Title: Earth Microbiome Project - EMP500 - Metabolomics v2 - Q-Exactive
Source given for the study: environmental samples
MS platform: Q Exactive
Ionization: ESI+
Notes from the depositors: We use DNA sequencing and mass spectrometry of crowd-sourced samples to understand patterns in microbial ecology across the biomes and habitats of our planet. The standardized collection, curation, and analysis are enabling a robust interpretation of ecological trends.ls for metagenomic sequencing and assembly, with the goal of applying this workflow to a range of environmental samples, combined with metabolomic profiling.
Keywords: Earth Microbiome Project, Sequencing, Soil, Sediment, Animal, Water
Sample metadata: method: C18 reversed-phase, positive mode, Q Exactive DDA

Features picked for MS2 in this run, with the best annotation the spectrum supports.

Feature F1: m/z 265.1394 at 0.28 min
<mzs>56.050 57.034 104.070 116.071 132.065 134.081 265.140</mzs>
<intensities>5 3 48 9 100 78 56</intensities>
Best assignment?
Tentative composition C10H21N2O6+. Confidence 0.84.
Peak assignments: 56.050 C3H6N+ | 104.070 C4H10NO2+ | 116.071 C5H10NO2+ | 132.065 C5H10NO3+ | 134.081 C5H12NO3+ | 265.140 precursor
Chance of each structure for C10H20N2O6 [M+H]+: OCC1(CO)COC(CNC(CO)(CO)CO)=N1 (in silico) 0.14 | other 0.86

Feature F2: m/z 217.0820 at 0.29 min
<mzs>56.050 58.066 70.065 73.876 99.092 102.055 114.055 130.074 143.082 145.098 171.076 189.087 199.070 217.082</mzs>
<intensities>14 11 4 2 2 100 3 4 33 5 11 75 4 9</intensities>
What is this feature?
Likely formula C8H12N2O5 ([M+H]+, ion C8H13N2O5+). Likely class: Carboxylic acids and derivatives. Confidence 0.88.
Peak assignments: 56.050 C3H6N+ | 58.066 C3H8N+ | 70.065 C4H8N+ | 102.055 C4H8NO2+ | 143.082 C6H11N2O2+ (loss of C2H2O3) | 145.098 C6H13N2O2+ (loss of C2O3) | 171.076 C7H11N2O3+ (loss of CH2O2) | 189.087 C7H13N2O4+ (loss of CO) | 217.082 precursor
Chance of each structure: 2-[4-(carboxymethyl)-3-oxopiperazin-1-yl]acetic acid, O=C(O)CN1CCN(CC(=O)O)C(=O)C1 as [M+H]+ 0.19 | Ethylenediaminetriacetic acid, O=C(O)CNCCN(CC(=O)O)CC(=O)O as [M+H-H2O]+ 0.13 | CC(C(=O)O)N1CC(C(=O)O)NCC1=O as [M+H]+ (in silico) 0.03 | other 0.65

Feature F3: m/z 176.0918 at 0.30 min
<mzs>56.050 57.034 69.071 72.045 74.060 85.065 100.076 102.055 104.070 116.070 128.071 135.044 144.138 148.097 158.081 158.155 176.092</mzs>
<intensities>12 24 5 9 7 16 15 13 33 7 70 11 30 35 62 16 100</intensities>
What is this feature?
Likely formula C7H13NO4 ([M+H]+, ion C7H14NO4+). Confidence 0.82.
Peak assignments: 56.050 C3H6N+ | 57.034 C3H5O+ | 69.071 C5H9+ | 72.045 C3H6NO+ | 74.060 C3H8NO+ | 85.065 C5H9O+ (loss of C2H5NO3) | 100.076 C5H10NO+ (loss of C2H4O3) | 102.055 C4H8NO2+ (loss of C3H6O2) | 104.070 C4H10NO2+ (loss of C3H4O2) | 116.070 C5H10NO2+ (loss of C2H4O2) | 128.071 C6H10NO2+ (loss of CH4O2) | 148.097 C6H14NO3+ (loss of CO) | 158.081 C7H12NO3+ (loss of H2O) | 176.092 precursor
Chance of each structure for C7H13NO4 [M+H]+: O=C1OCCC1NC(CO)CO (in silico) 0.09 | 4-(2,3-dihydroxypropyl)morpholin-3-one, O=C1COCCN1CC(O)CO 0.04 | O=CCCN(C=O)C(CO)CO (in silico) 0.03 | other 0.84

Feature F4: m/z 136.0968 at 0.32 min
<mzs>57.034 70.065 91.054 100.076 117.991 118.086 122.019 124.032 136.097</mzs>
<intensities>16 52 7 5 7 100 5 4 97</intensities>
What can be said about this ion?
Likely formula C5H13NO3 ([M+H]+, ion C5H14NO3+). Confidence 0.95.
Peak assignments: 57.034 C3H5O+ (loss of C2H9NO2) | 70.065 C4H8N+ (loss of CH6O3) | 100.076 C5H10NO+ (loss of 2 H2O) | 118.086 C5H12NO2+ (loss of H2O) | 136.097 precursor
Chance of each structure for C5H13NO3 [M+H]+: CC(NCCO)C(O)O (in silico) 0.09 | 2-(hydroxymethyl)-2-(methylamino)propane-1,3-diol, CNC(CO)(CO)CO (in silico) 0.03 | other 0.88

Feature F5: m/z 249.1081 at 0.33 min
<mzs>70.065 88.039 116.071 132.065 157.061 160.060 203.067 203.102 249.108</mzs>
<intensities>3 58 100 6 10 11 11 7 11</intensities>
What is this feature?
Likely formula C9H16N2O6 ([M+H]+, ion C9H17N2O6+). Likely class: Carboxylic acids and derivatives. Confidence 0.94.
Peak assignments: 88.039 C3H6NO2+ | 116.071 C5H10NO2+ | 132.065 C5H10NO3+ | 157.061 C6H9N2O3+ (loss of C3H8O3) | 160.060 C6H10NO4+ (loss of C3H7NO2) | 203.067 C7H11N2O5+ (loss of C2H6O) | 203.102 C8H15N2O4+ (loss of CH2O2) | 249.108 precursor
Chance of each structure for C9H16N2O6 [M+H]+: 2-[2-[bis(carboxymethyl)amino]ethyl-methylamino]acetic acid, CN(CCN(CC(=O)O)CC(=O)O)CC(=O)O 0.49 | CC(NCCN(CC(=O)O)CC(=O)O)C(=O)O (in silico) 0.06 | other 0.45

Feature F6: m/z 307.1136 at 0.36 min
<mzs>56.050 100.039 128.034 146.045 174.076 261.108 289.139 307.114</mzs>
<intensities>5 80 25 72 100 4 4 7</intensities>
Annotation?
Likely formula C11H18N2O8 ([M+H]+, ion C11H19N2O8+). Likely class: Carboxylic acids and derivatives. Confidence 1.00.
Peak assignments: 56.050 C3H6N+ | 100.039 C4H6NO2+ | 128.034 C5H6NO3+ | 146.045 C5H8NO4+ | 174.076 C7H12NO4+ | 261.108 C10H17N2O6+ (loss of CH2O2) | 307.114 precursor
Chance of each structure for C11H18N2O8 [M+H]+: O=C(O)CN(CCCN(CC(=O)O)CC(=O)O)CC(=O)O 0.30 | 2-[3-(1,2-dicarboxyethylamino)propylamino]butanedioic acid, O=C(O)CC(NCCCNC(CC(=O)O)C(=O)O)C(=O)O 0.11 | CC(CN(CC(=O)O)CC(=O)O)N(CC(=O)O)CC(=O)O 0.04 | other 0.55

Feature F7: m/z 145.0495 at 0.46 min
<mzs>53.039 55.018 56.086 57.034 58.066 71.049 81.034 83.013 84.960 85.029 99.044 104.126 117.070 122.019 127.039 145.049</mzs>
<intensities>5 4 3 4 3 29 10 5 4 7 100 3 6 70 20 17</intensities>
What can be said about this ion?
Composition C6H9O4+; not identified further. Confidence 1.00.
Peak assignments: 53.039 C4H5+ (loss of C2H4O4) | 71.049 C4H7O+ (loss of C2H2O3) | 81.034 C5H5O+ (loss of CH2O2 + H2O) | 83.013 C4H3O2+ (loss of C2H6O2) | 85.029 C4H5O2+ (loss of C2H4O2) | 99.044 C5H7O2+ (loss of CH2O2) | 127.039 C6H7O3+ (loss of H2O) | 145.049 precursor

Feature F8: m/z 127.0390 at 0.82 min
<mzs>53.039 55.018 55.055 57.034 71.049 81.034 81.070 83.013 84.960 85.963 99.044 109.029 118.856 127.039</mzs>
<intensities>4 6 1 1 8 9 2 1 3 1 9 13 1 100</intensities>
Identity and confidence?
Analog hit: patulin | O=C1C=C2C(=CCOC2O)O1 | [M+H]+ | delta -27.9949 | -CO. (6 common, 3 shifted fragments) Ion C6H7O3+, neutral C6H6O3. The formula is firmer than the structure.
Peak assignments: 53.039 C4H5+ (loss of C2H2O3) | 55.018 C3H3O+ (loss of C3H4O2) | 55.055 C4H7+ (loss of C2O3) | 57.034 C3H5O+ (loss of C3H2O2) | 71.049 C4H7O+ (loss of C2O2) | 81.034 C5H5O+ (loss of CH2O2) | 83.013 C4H3O2+ (loss of C2H4O) | 99.044 C5H7O2+ (loss of CO) | 109.029 C6H5O2+ (loss of H2O) | 127.039 precursor

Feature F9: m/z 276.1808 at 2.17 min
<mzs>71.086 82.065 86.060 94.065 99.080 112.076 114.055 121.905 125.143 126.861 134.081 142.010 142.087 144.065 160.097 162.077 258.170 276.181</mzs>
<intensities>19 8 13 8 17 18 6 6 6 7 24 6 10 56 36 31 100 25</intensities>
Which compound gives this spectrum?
Likely formula C13H25NO5 ([M+H]+, ion C13H26NO5+). Confidence 0.97.
Peak assignments: 71.086 C5H11+ | 82.065 C5H8N+ | 86.060 C4H8NO+ | 94.065 C6H8N+ | 99.080 C6H11O+ | 112.076 C6H10NO+ | 114.055 C5H8NO2+ | 134.081 C5H12NO3+ | 142.087 C7H12NO2+ | 144.065 C6H10NO3+ | 160.097 C7H14NO3+ | 162.077 C6H12NO4+ | 258.170 C13H24NO4+ (loss of H2O) | 276.181 precursor

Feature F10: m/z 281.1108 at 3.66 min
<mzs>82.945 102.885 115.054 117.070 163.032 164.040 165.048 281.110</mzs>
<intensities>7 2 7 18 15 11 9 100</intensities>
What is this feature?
Composition C17H17N2S+; not identified further. Confidence 0.99.
Peak assignments: 115.054 C9H7+ | 117.070 C9H9+ | 163.032 C8H7N2S+ | 164.040 C8H8N2S+• | 165.048 C8H9N2S+ | 281.110 precursor

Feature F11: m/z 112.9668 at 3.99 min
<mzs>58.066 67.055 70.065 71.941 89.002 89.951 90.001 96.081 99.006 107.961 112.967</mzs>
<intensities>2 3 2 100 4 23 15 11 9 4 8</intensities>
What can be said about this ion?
No annotation.

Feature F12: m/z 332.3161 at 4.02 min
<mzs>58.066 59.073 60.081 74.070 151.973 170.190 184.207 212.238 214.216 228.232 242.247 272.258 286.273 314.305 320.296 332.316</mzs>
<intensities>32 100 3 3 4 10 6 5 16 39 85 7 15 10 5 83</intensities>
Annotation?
Tentative composition C19H42NO3+. Confidence 0.84.
Peak assignments: 58.066 C3H8N+ | 170.190 C11H24N+ | 184.207 C12H26N+ | 212.238 C14H30N+ | 214.216 C13H28NO+ | 228.232 C14H30NO+ | 242.247 C15H32NO+ (loss of C4H10O2) | 272.258 C16H34NO2+ (loss of C3H8O) | 286.273 C17H36NO2+ (loss of C2H6O) | 314.305 C19H40NO2+ (loss of H2O) | 332.316 precursor
